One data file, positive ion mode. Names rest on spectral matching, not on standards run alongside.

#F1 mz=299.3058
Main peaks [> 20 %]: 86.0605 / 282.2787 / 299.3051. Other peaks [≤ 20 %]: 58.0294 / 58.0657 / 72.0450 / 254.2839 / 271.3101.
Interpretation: The ion is C18H39N2O+. Observed at 4.6 min.
Peak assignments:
- m/z 58.0294 C2H4NO+
- m/z 58.0657 C3H8N+
- m/z 72.0450 C3H6NO+
- m/z 86.0605 C4H8NO+
- m/z 254.2839 C17H36N+ (CH3NO lost)
- m/z 271.3101 C17H39N2+ (CO lost)
- m/z 282.2787 C18H36NO+ (NH3 lost)
- m/z 299.3051 C18H39N2O+ (precursor)

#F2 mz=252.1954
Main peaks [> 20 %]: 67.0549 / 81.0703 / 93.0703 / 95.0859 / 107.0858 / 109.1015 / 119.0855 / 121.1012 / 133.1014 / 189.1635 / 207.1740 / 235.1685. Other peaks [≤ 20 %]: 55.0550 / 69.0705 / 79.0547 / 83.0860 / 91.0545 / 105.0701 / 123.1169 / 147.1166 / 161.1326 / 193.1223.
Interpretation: The ion is C15H26NO2+. Observed at 4.2 min.
Peak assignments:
- m/z 55.0550 C4H7+
- m/z 67.0549 C5H7+
- m/z 69.0705 C5H9+
- m/z 79.0547 C6H7+
- m/z 81.0703 C6H9+
- m/z 83.0860 C6H11+
- m/z 91.0545 C7H7+
- m/z 93.0703 C7H9+
- m/z 95.0859 C7H11+
- m/z 105.0701 C8H9+
- m/z 107.0858 C8H11+
- m/z 109.1015 C8H13+
- m/z 119.0855 C9H11+
- m/z 121.1012 C9H13+
- m/z 123.1169 C9H15+
- m/z 133.1014 C10H13+
- m/z 147.1166 C11H15+
- m/z 161.1326 C12H17+ (C3H9NO2 lost)
- m/z 189.1635 C14H21+ (CH5NO2 lost)
- m/z 193.1223 C12H17O2+ (C3H9N lost)
- m/z 207.1740 C14H23O+ (CH3NO lost)

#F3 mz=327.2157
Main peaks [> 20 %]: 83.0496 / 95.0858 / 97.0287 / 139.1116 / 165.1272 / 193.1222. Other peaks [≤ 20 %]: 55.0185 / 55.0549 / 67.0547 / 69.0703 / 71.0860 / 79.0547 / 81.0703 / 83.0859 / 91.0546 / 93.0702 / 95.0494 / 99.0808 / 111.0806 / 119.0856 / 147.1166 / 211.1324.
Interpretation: The ion is C18H31O5+. Observed at 5.0 min.
Peak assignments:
- m/z 55.0185 C3H3O+
- m/z 55.0549 C4H7+
- m/z 67.0547 C5H7+
- m/z 69.0703 C5H9+
- m/z 71.0860 C5H11+
- m/z 79.0547 C6H7+
- m/z 81.0703 C6H9+
- m/z 83.0496 C5H7O+
- m/z 83.0859 C6H11+
- m/z 91.0546 C7H7+
- m/z 93.0702 C7H9+
- m/z 95.0494 C6H7O+
- m/z 95.0858 C7H11+
- m/z 97.0287 C5H5O2+
- m/z 99.0808 C6H11O+
- m/z 111.0806 C7H11O+
- m/z 119.0856 C9H11+
- m/z 139.1116 C9H15O+
- m/z 147.1166 C11H15+
- m/z 165.1272 C11H17O+
- m/z 193.1222 C12H17O2+
- m/z 211.1324 C12H19O3+

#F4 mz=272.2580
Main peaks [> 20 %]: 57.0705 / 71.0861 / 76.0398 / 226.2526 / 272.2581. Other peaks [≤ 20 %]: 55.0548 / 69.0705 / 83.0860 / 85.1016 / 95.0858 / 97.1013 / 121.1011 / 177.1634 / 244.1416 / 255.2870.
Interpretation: Likely formula C16H33NO2 ([M+H]+, ion C16H34NO2+). Likely class: Carboxylic acids and derivatives. Observed at 4.8 min.
Possible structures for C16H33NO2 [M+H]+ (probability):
- 0.15 2-(tetradecylamino)acetic acid, CCCCCCCCCCCCCCNCC(=O)O
- 0.85 other
Peak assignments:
- m/z 57.0705 C4H9+
- m/z 69.0705 C5H9+
- m/z 71.0861 C5H11+
- m/z 76.0398 C2H6NO2+
- m/z 83.0860 C6H11+
- m/z 85.1016 C6H13+
- m/z 226.2526 C15H32N+ (CH2O2 lost)
- m/z 272.2581 C16H34NO2+ (precursor)

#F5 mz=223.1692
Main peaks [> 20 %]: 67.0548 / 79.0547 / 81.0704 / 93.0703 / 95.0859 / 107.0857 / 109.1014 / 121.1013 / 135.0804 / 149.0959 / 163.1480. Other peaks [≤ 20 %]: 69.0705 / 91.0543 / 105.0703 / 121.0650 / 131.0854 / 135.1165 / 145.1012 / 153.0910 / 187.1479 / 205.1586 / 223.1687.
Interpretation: The ion is C14H23O2+. Observed at 4.7 min.
Peak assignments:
- m/z 67.0548 C5H7+
- m/z 69.0705 C5H9+
- m/z 79.0547 C6H7+
- m/z 81.0704 C6H9+
- m/z 91.0543 C7H7+
- m/z 93.0703 C7H9+
- m/z 95.0859 C7H11+
- m/z 105.0703 C8H9+
- m/z 107.0857 C8H11+
- m/z 109.1014 C8H13+
- m/z 121.0650 C8H9O+
- m/z 121.1013 C9H13+
- m/z 135.0804 C9H11O+ (C5H12O lost)
- m/z 135.1165 C10H15+ (C4H8O2 lost)
- m/z 145.1012 C11H13+ (C3H10O2 lost)
- m/z 149.0959 C10H13O+ (C4H10O lost)
- m/z 153.0910 C9H13O2+ (C5H10 lost)
- m/z 163.1480 C12H19+ (C2H4O2 lost)
- m/z 187.1479 C14H19+ (2 H2O lost)
- m/z 205.1586 C14H21O+ (H2O lost)
- m/z 223.1687 C14H23O2+ (precursor)

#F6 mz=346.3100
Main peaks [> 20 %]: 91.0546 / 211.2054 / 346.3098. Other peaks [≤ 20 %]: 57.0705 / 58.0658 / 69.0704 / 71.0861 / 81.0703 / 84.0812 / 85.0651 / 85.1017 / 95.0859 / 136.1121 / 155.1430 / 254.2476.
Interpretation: Likely formula C23H40NO ([M]+, ion C23H40NO+). Observed at 4.3 min.
Possible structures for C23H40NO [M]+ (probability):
- 0.19 CCCCCCCCCC(=O)CCCC[N+](C)(C)Cc1ccccc1 (in silico)
- 0.81 other
Peak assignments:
- m/z 57.0705 C4H9+
- m/z 58.0658 C3H8N+
- m/z 71.0861 C5H11+
- m/z 81.0703 C6H9+
- m/z 84.0812 C5H10N+
- m/z 85.1017 C6H13+
- m/z 91.0546 C7H7+
- m/z 95.0859 C7H11+
- m/z 136.1121 C9H14N+
- m/z 155.1430 C10H19O+
- m/z 211.2054 C14H27O+
- m/z 254.2476 C16H32NO+ (C7H8 lost)
- m/z 346.3098 C23H40NO+ (precursor)

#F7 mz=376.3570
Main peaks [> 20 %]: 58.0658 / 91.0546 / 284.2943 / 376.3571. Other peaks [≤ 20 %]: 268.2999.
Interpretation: Likely formula C25H46NO ([M]+, ion C25H46NO+). Likely class: Benzene and substituted derivatives. Observed at 4.3 min.
Possible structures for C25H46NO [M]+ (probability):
- 0.18 C[N+](C)(CCCCCCCCCCCCCCCCO)Cc1ccccc1 (in silico)
- 0.82 other
Peak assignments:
- m/z 58.0658 C3H8N+
- m/z 91.0546 C7H7+
- m/z 284.2943 C18H38NO+ (C7H8 lost)
- m/z 376.3571 C25H46NO+ (precursor)

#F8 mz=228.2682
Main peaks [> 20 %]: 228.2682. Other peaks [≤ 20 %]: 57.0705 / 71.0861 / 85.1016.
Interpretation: The ion is C15H34N+. Observed at 5.0 min.
Peak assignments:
- m/z 57.0705 C4H9+
- m/z 71.0861 C5H11+
- m/z 85.1016 C6H13+
- m/z 228.2682 C15H34N+ (precursor)

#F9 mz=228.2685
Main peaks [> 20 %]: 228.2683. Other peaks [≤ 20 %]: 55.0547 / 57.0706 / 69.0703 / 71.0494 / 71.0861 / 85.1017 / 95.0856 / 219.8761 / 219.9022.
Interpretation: The ion is C15H34N+. Observed at 4.4 min.
Peak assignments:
- m/z 55.0547 C4H7+
- m/z 57.0706 C4H9+
- m/z 69.0703 C5H9+
- m/z 71.0861 C5H11+
- m/z 85.1017 C6H13+
- m/z 228.2683 C15H34N+ (precursor)

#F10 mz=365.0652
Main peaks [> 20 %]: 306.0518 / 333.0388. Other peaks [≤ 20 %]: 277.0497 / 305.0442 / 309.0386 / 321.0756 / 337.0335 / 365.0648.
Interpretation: The ion is C20H13O7+. Observed at 4.0 min.
Peak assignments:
- m/z 277.0497 C17H9O4+ (C3H4O3 lost)
- m/z 306.0518 C18H10O5+•
- m/z 321.0756 C19H13O5+ (CO2 lost)
- m/z 365.0648 C20H13O7+ (precursor)

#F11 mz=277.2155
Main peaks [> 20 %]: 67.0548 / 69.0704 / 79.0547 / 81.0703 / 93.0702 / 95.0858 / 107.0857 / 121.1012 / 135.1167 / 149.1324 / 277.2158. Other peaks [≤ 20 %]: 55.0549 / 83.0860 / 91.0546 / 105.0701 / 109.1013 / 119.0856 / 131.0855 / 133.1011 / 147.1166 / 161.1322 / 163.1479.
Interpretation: The ion is C18H29O2+. Observed at 4.8 min.
Peak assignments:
- m/z 55.0549 C4H7+
- m/z 67.0548 C5H7+
- m/z 69.0704 C5H9+
- m/z 79.0547 C6H7+
- m/z 81.0703 C6H9+
- m/z 83.0860 C6H11+
- m/z 91.0546 C7H7+
- m/z 93.0702 C7H9+
- m/z 95.0858 C7H11+
- m/z 105.0701 C8H9+
- m/z 107.0857 C8H11+
- m/z 109.1013 C8H13+
- m/z 119.0856 C9H11+
- m/z 121.1012 C9H13+
- m/z 131.0855 C10H11+
- m/z 133.1011 C10H13+
- m/z 135.1167 C10H15+
- m/z 147.1166 C11H15+
- m/z 149.1324 C11H17+
- m/z 161.1322 C12H17+
- m/z 163.1479 C12H19+
- m/z 277.2158 C18H29O2+ (precursor)

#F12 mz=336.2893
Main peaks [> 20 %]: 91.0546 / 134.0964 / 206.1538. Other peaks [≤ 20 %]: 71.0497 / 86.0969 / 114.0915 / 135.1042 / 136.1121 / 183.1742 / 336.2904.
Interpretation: The ion is C21H38NO2+. Likely class: Benzene and substituted derivatives. Observed at 4.0 min.
Peak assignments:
- m/z 71.0497 C4H7O+
- m/z 86.0969 C5H12N+
- m/z 91.0546 C7H7+
- m/z 114.0915 C6H12NO+
- m/z 134.0964 C9H12N+
- m/z 136.1121 C9H14N+
- m/z 206.1538 C13H20NO+
- m/z 336.2904 C21H38NO2+ (precursor)

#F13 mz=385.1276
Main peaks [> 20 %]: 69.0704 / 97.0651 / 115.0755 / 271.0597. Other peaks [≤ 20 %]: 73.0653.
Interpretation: Likely formula C21H20O7 ([M+H]+, ion C21H21O7+). Observed at 4.2 min.
Peak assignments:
- m/z 69.0704 C5H9+
- m/z 73.0653 C4H9O+
- m/z 97.0651 C6H9O+
- m/z 115.0755 C6H11O2+
- m/z 271.0597 C15H11O5+

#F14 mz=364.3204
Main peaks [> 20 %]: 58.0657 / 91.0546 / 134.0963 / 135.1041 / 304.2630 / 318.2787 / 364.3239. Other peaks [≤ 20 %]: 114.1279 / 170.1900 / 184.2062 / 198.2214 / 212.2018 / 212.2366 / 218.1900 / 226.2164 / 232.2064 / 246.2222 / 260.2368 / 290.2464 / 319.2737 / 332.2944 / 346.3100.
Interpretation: Likely formula C23H42NO2 ([M]+, ion C23H42NO2+). Observed at 4.1 min.
Possible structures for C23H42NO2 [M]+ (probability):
- 0.08 C[N+](C)(CCCCCCCCCCCCC(O)CO)Cc1ccccc1 (in silico)
- 0.07 benzoxonium chloride, CCCCCCCCCCCC[N+](CCO)(CCO)Cc1ccccc1
- 0.85 other
Peak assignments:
- m/z 58.0657 C3H8N+
- m/z 91.0546 C7H7+
- m/z 114.1279 C7H16N+
- m/z 134.0963 C9H12N+
- m/z 135.1041 C9H13N+•
- m/z 170.1900 C11H24N+
- m/z 184.2062 C12H26N+
- m/z 198.2214 C13H28N+
- m/z 212.2018 C13H26NO+
- m/z 212.2366 C14H30N+
- m/z 218.1900 C15H24N+
- m/z 226.2164 C14H28NO+
- m/z 232.2064 C16H26N+
- m/z 246.2222 C17H28N+
- m/z 260.2368 C18H30N+
- m/z 304.2630 C20H34NO+ (C3H8O lost)
- m/z 318.2787 C21H36NO+ (C2H6O lost)
- m/z 332.2944 C22H38NO+ (CH4O lost)
- m/z 346.3100 C23H40NO+ (H2O lost)
- m/z 364.3239 C23H42NO2+ (precursor)

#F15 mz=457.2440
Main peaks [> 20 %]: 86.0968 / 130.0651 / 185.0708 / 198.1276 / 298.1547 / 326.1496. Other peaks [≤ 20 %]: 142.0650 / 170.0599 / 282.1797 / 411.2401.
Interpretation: Likely formula C24H32N4O5 ([M+H]+, ion C24H33N4O5+). Observed at 4.3 min.
Peak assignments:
- m/z 86.0968 C5H12N+
- m/z 130.0651 C9H8N+
- m/z 170.0599 C11H8NO+
- m/z 185.0708 C11H9N2O+
- m/z 198.1276 C14H16N+
- m/z 298.1547 C17H20N3O2+
- m/z 326.1496 C18H20N3O3+

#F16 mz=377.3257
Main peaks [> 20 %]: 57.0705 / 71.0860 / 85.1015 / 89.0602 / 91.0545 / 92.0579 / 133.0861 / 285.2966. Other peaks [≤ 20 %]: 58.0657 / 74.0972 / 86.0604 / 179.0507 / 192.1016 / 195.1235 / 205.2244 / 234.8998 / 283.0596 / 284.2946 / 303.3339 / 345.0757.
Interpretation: Likely formula C21H44O5 ([M+H]+, ion C21H45O5+). Observed at 4.3 min.
Possible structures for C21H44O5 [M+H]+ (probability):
- 0.39 2-[2-[2-(2-tridecoxyethoxy)ethoxy]ethoxy]ethanol, CCCCCCCCCCCCCOCCOCCOCCOCCO
- 0.61 other
Peak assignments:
- m/z 57.0705 C4H9+
- m/z 71.0860 C5H11+
- m/z 85.1015 C6H13+
- m/z 91.0545 C7H7+
- m/z 195.1235 C8H19O5+

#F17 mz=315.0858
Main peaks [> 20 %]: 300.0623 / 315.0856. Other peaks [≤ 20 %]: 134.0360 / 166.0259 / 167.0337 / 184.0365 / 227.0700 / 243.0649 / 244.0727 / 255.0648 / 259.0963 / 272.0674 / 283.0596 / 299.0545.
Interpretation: C17H14O6, seen as [M+H]+. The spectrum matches Odoratin, COc1ccc(-c2coc3cc(O)c(OC)cc3c2=O)cc1O (MSI level 2). Observed at 4.5 min.
Peak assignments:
- m/z 167.0337 C8H7O4+
- m/z 227.0700 C14H11O3+ (C3H4O3 lost)
- m/z 243.0649 C14H11O4+ (C3H4O2 lost)
- m/z 255.0648 C15H11O4+ (C2H4O2 lost)
- m/z 259.0963 C15H15O4+ (C2O2 lost)
- m/z 283.0596 C16H11O5+ (CH4O lost)
- m/z 299.0545 C16H11O6+ (CH4 lost)
- m/z 300.0623 C16H12O6+•
- m/z 315.0856 C17H15O6+ (precursor)

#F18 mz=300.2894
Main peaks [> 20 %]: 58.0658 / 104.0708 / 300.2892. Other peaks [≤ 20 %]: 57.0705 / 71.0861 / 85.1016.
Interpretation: The ion is C18H38NO2+. Observed at 4.9 min.
Possible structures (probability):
- 0.06 laurcetium, CCCCCCCCCCCC[N+](C)(C)CC(=O)OCC as [M]+
- 0.04 carboxymethyl-dimethyl-tetradecylazanium, CCCCCCCCCCCCCC[N+](C)(C)CC(=O)O as [M+H]+
- 0.90 other
Peak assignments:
- m/z 57.0705 C4H9+
- m/z 58.0658 C3H8N+
- m/z 71.0861 C5H11+
- m/z 85.1016 C6H13+
- m/z 104.0708 C4H10NO2+
- m/z 300.2892 C18H38NO2+ (precursor)

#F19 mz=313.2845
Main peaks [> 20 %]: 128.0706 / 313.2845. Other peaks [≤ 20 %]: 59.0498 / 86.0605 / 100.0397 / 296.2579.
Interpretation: The ion is C18H37N2O2+. Observed at 4.0 min.
Peak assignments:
- m/z 86.0605 C4H8NO+
- m/z 100.0397 C4H6NO2+
- m/z 128.0706 C6H10NO2+
- m/z 296.2579 C18H34NO2+ (NH3 lost)
- m/z 313.2845 C18H37N2O2+ (precursor)

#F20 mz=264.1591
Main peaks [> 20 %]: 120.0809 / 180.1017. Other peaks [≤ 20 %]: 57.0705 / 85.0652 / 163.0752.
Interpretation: Likely formula C15H21NO3 ([M+H]+, ion C15H22NO3+). Likely class: Carboxylic acids and derivatives. Observed at 3.9 min.
Peak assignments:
- m/z 57.0705 C4H9+
- m/z 85.0652 C5H9O+
- m/z 120.0809 C8H10N+
- m/z 180.1017 C10H14NO2+ (C5H8O lost)

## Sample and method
Organism or sample type: Streptomyces sp.
Mass spectrometer: Q Exactive HF
Study design: Non-targeted metabolomics of extracts from Streptomyces isolates, intended for natural product discovery in a teaching class. Extracts of several isolates are compared with a media blank and a QC mix.
Dataset: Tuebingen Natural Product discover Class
